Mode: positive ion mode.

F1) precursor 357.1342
163.0400 14 C9H7O3+
201.0553 13 C12H9O3+
219.0714 17
232.0893 14
247.1045 22
248.0878 15
250.0951 14
251.0973 21
253.0880 16 C16H13O3+
255.0974 12
261.0902 24 C18H13O2+ (C2H8O4 lost)
262.1005 14
263.0929 18 C14H15O5+ (C6H6O lost)
264.0803 12
265.1193 43 C18H17O2+ (C2H4O4 lost)
266.0605 23
275.1055 58 C19H15O2+ (CH6O4 lost)
277.0896 15
278.0970 39
279.1013 46 C18H15O3+ (C2H6O3 lost)
281.0795 28 C17H13O4+ (C3H8O2 lost)
282.0875 13
289.0923 16
290.1023 13
291.0972 22
293.1189 54 C19H17O3+ (CH2O2 + H2O lost)
294.1149 12
295.0944 12 C18H15O4+ (C2H6O2 lost)
297.1001 14
306.0908 20
311.1260 14 C19H19O4+ (CH2O2 lost)
319.0981 13
321.1138 44 C20H17O4+ (2 H2O lost)
337.1040 25
339.1239 100 C20H19O5+ (H2O lost)
340.1300 17
Annotation: Likely formula C20H20O6 ([M+H]+, ion C20H21O6+). Eluted at 2.1 min.
Ranked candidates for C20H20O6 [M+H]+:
  0.05 COc1cccc2c1C(c1c(O)ccc3c1C(=O)CC(C)(O)C3)OC2O
  0.05 COc1cccc2c1C(O)C13C=CC4=C(C(=O)CC(C)(O)C4)C1(O3)C2O
  0.90 something else

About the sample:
Organism: Streptomyces sp. QL37
Mass spectrometer: microTOF LC
Preparation in this study: Culture extracts diluted 1:10 and analysed by microTOF LC-MS; media controls diluted 1:10 or 1:100.
Sample metadata: genotype: overexpression of lugOII under ermE promoter; medium: minimal medium (MM)
Dataset: Streptomyces species QL37 standards
MassIVE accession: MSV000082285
